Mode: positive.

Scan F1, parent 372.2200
89.0597 100 C4H9O2+
133.0860 72 C6H13O3+
73.0289 37 C3H5O2+
327.2021 27 C14H31O8+ loss of CH3NO
177.1122 26 C8H17O4+
91.0573 13
69.9789 6
119.9916 6
60.9299 5
What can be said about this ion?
C15H34NO9+; most likely C15H30O9 as [M+NH4]+. No structure assigned. Estimated probability 0.98. Retention time: 0.1 min.
Chance of each structure for C15H30O9 [M+NH4]+: O=COCCOCCOCCOCCOCCOCCOCCO (in silico) (0.22) | O=C(O)CCOCCOCCOCCOCCOCCOCCO (0.05) | something else (0.73)

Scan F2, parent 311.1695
89.0597 100 C4H9O2+
73.0287 82 C3H5O2+
133.0861 45 C6H13O3+
177.1123 16 C8H17O4+
239.1494 8 C10H23O6+ loss of C3H4O2
288.9291 7
87.0439 5 C4H7O2+
194.1176 4
94.9836 4
179.8622 4
71.8915 3
77.8735 3
54.9223 3
Which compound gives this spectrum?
C13H27O8+; most likely C13H26O8 as [M+H]+. No structure assigned. Likely class: Carboxylic acids and derivatives. Estimated probability 0.98. Retention time: 0.1 min.
Chance of each structure for C13H26O8 [M+H]+: O=COCCOCCOCCOCCOCCOCCO (0.58) | O=C(O)CCOCCOCCOCCOCCOCCO (0.03) | something else (0.39)

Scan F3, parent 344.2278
89.0597 100 C4H9O2+ (piece *CCOCCO)
133.0859 66 C6H13O3+ (piece *CCOCCOCCO)
327.2008 35 C14H31O8+ loss of NH3
177.1124 13 C8H17O4+ (piece *CCOCCOCCOCCO)
232.9281 11
289.0862 5
51.0268 5
64.0469 4
Best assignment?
heptaethylene glycol, OCCOCCOCCOCCOCCOCCOCCO; C14H30O8, [M+NH4]+. No standard was run. Likely class: Organooxygen compounds. Estimated probability 0.94. Retention time: 0.2 min.
Chance of each structure for C14H30O8 [M+NH4]+: heptaethylene glycol, OCCOCCOCCOCCOCCOCCOCCO (0.94) | something else (0.06)

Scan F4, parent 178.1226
178.1226 100 precursor
119.0492 49 C8H7O+ loss of C3H9N
58.0656 20 C3H8N+
104.0706 14
91.0543 13 C7H7+ loss of C4H9NO
56.0500 3 C3H6N+
120.0526 2
80.9479 2
160.0970 2
82.9450 2
59.0734 2
73.0285 2
64.0161 1
134.0809 1
What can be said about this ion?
Composition C11H16NO+; not identified further. Estimated probability 1.00. Retention time: 0.3 min.
Chance of each structure for C11H16NO [M]+: (3-formylphenyl)methyl-trimethylazanium, C[N+](C)(C)Cc1cccc(C=O)c1 (0.22) | (2-formylphenyl)methyl-trimethylazanium, C[N+](C)(C)Cc1ccccc1C=O (0.22) | trimethyl(phenacyl)azanium, C[N+](C)(C)CC(=O)c1ccccc1 (0.16) | (4-formylphenyl)methyl-trimethylazanium, C[N+](C)(C)Cc1ccc(C=O)cc1 (0.04) | something else (0.36)

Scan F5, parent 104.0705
56.0500 100 C3H6N+ loss of CH4O2
60.0812 16
104.0707 12 precursor
74.0603 10 C3H8NO+ loss of CH2O
57.0340 8 C3H5O+ loss of CH5NO
58.0656 3 C3H8N+ loss of CH2O2
86.0601 3 C4H8NO+ loss of H2O
60.0448 2 C2H6NO+ loss of C2H4O
57.0533 2
Annotation?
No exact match. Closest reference: threonine, CC(O)C(N)C(=O)O ([M+H]+ 120.0655), shifted by -15.9949 (-O). Ion C4H10NO2+, neutral C4H9NO2. Suggests one oxygen fewer (a deoxy form). The link is tentative. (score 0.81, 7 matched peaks). Retention time: 0.3 min.

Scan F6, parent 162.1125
104.0706 100 C4H10NO2+ loss of C3H6O
162.1127 43 precursor
56.0500 14 C3H6N+
103.0390 7 C4H7O3+ loss of C3H9N
60.0812 5 C3H10N+
58.0656 4
84.9597 3
105.0737 2
Identity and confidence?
Composition C7H16NO3+; not identified further. Estimated probability 1.00. Retention time: 0.3 min.

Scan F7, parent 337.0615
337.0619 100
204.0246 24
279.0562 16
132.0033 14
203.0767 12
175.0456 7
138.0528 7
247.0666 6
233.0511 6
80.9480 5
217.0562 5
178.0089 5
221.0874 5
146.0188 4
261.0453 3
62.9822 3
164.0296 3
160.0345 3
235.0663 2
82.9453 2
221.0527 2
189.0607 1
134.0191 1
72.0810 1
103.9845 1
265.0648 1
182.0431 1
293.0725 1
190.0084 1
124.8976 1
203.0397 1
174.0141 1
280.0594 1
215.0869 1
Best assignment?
Not annotated. Retention time: 0.3 min.

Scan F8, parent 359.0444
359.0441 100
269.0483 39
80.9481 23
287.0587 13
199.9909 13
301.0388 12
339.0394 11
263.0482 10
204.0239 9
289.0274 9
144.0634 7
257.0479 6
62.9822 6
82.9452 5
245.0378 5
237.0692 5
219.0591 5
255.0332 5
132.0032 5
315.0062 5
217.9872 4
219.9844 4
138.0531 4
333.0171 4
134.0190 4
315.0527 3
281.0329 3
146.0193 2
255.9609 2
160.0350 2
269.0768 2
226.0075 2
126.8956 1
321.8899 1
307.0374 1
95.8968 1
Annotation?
No confident match or formula. Retention time: 0.3 min.

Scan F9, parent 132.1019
86.0966 100 C5H12N+ loss of CH2O2
122.0194 14
90.9033 11
72.9374 10
99.0033 9
113.9638 8
74.9312 8
90.9477 6
69.0702 5 C5H9+ loss of CH5NO2
87.0999 3
132.1019 3 precursor
88.0235 2
97.0080 2
What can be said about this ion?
C6H14NO2+; most likely C6H13NO2 as [M+H]+. No structure assigned. Estimated probability 0.97. Retention time: 0.3 min.
Chance of each structure for C6H13NO2 [M+H]+: Leucine, CC(C)CC(N)C(=O)O (0.17) | Isoleucine, CCC(C)C(N)C(=O)O (0.12) | Norleucine, CCCCC(N)C(=O)O (0.05) | something else (0.66)

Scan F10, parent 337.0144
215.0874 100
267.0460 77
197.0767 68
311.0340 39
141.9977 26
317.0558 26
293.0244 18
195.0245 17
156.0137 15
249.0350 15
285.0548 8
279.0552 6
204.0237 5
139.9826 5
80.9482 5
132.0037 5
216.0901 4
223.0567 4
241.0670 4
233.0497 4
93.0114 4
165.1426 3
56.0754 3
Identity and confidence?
Unknown. Retention time: 0.4 min.

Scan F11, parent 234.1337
104.0707 100 C4H10NO2+
188.1283 78 C9H18NO3+ loss of CH2O2
102.0551 43 C4H8NO2+
234.1339 42 precursor
210.9508 28
84.9600 26
56.0500 23 C3H6N+
130.0863 16 C6H12NO2+
228.9620 14
160.0606 7 C6H10NO4+ loss of C4H10O
86.0606 7 C4H8NO+
189.0875 6
132.0657 6 C5H10NO3+
102.9702 4
57.0341 4
109.0281 4
88.0219 4
99.0669 3
What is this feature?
C10H20NO5+; most likely C10H19NO5 as [M+H]+. No structure assigned. Estimated probability 0.89. Retention time: 0.4 min.
Chance of each structure for C10H19NO5 [M+H]+: CC(C)CC(NC(C(=O)O)C(C)O)C(=O)O (0.45) | something else (0.55)

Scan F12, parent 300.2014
89.0599 100 C4H9O2+ (piece *CCOCCO)
133.0861 49 C6H13O3+ (piece *CCOCCOCCO)
283.1754 49 C12H27O7+ loss of NH3
177.1126 10
163.0518 5
234.1574 5
273.2055 4
Annotation?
Hexaethylene glycol, OCCOCCOCCOCCOCCOCCO; C12H26O7, [M+NH4]+. No standard was run. Estimated probability 0.94. Retention time: 0.4 min.
Chance of each structure for C12H26O7 [M+NH4]+: Hexaethylene glycol, OCCOCCOCCOCCOCCOCCO (0.94) | something else (0.06)

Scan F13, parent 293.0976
160.0606 100 C6H10NO4+ (piece *CCN(CC(=O)O)CC(=O)O)
132.0656 63 C5H10NO3+
293.0978 10 precursor
114.0552 7 C5H8NO2+
86.0602 6 C4H8NO+
88.0393 6 C3H6NO2+
74.0603 4 C3H8NO+
102.0550 3 C4H8NO2+
247.0928 3 C9H15N2O6+ loss of CH2O2
161.0643 2
Annotation?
[M+H]+ of EDTA (C10H16N2O8); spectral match. O=C(O)CN(CCN(CC(=O)O)CC(=O)O)CC(=O)O No standard was run, so an isomer is possible. Retention time: 0.4 min.

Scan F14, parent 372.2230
89.0599 100 C4H9O2+
133.0862 69 C6H13O3+
73.0285 53 C3H5O2+
177.1125 28 C8H17O4+
327.2021 28 C14H31O8+ loss of CH3NO
208.9274 7
264.0164 7
67.9739 6
68.9496 6
Annotation?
C15H34NO9+; most likely C15H30O9 as [M+NH4]+. No structure assigned. Likely class: Carboxylic acids and derivatives. Estimated probability 0.98. Retention time: 0.5 min.
Chance of each structure for C15H30O9 [M+NH4]+: O=COCCOCCOCCOCCOCCOCCOCCO (in silico) (0.22) | O=C(O)CCOCCOCCOCCOCCOCCOCCO (0.05) | something else (0.73)

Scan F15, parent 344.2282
89.0598 100 C4H9O2+ (piece *CCOCCO)
133.0859 48 C6H13O3+ (piece *CCOCCOCCO)
327.2019 27 C14H31O8+ loss of NH3
232.9290 20
177.1126 11 C8H17O4+ (piece *CCOCCOCCOCCO)
155.1962 6
196.9211 6
Annotation?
heptaethylene glycol, OCCOCCOCCOCCOCCOCCOCCO; C14H30O8, [M+NH4]+. No standard was run. Estimated probability 0.94. Retention time: 0.5 min.
Chance of each structure for C14H30O8 [M+NH4]+: heptaethylene glycol, OCCOCCOCCOCCOCCOCCOCCO (0.94) | something else (0.06)

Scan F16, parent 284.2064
89.0598 100 C4H9O2+
133.0860 63 C6H13O3+
239.1490 52 C10H23O6+ loss of C2H7N
73.0288 23 C3H5O2+
177.1125 10
151.0966 4
134.0898 3
136.1523 3
174.0006 3
183.0566 3
What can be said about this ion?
C12H30NO6+; most likely C12H26O6 as [M+NH4]+. No structure assigned. Estimated probability 0.92. Retention time: 0.6 min.
Chance of each structure for C12H26O6 [M+NH4]+: 3,6,9,12,15-Pentaoxaheptadecan-1-ol, CCOCCOCCOCCOCCOCCO (0.54) | something else (0.46)

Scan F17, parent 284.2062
89.0597 100 C4H9O2+
239.1492 57 C10H23O6+ loss of C2H7N
133.0859 54 C6H13O3+
73.0290 18 C3H5O2+
177.1122 5
195.1227 4
107.0709 4
240.1534 3
220.9767 3
271.2649 3
What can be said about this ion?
C12H30NO6+; most likely C12H26O6 as [M+NH4]+. No structure assigned. Estimated probability 0.92. Retention time: 1.0 min.
Chance of each structure for C12H26O6 [M+NH4]+: 3,6,9,12,15-Pentaoxaheptadecan-1-ol, CCOCCOCCOCCOCCOCCO (0.54) | something else (0.46)

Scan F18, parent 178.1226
178.1227 100 precursor
119.0492 43 C8H7O+ loss of C3H9N
73.0287 40
58.0656 22 C3H8N+
91.0544 12 C7H7+ loss of C4H9NO
172.9527 9
155.9751 8
88.0216 5
131.9742 4
89.0601 4
113.9641 3
128.9519 2
169.1105 2
87.9683 2
50.0450 2
Annotation?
Composition C11H16NO+; not identified further. Estimated probability 1.00. Retention time: 1.1 min.
Chance of each structure for C11H16NO [M]+: trimethyl(phenacyl)azanium, C[N+](C)(C)CC(=O)c1ccccc1 (0.40) | (2-formylphenyl)methyl-trimethylazanium, C[N+](C)(C)Cc1ccccc1C=O (0.14) | (3-formylphenyl)methyl-trimethylazanium, C[N+](C)(C)Cc1cccc(C=O)c1 (0.10) | (4-formylphenyl)methyl-trimethylazanium, C[N+](C)(C)Cc1ccc(C=O)cc1 (0.03) | something else (0.33)

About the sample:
Source given for the study: environmental samples
Mass spectrometer: Q Exactive
Preparation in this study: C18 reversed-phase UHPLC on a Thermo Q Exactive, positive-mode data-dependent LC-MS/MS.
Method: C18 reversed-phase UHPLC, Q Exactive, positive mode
Project: EMP 500 Metabolomics
Tags: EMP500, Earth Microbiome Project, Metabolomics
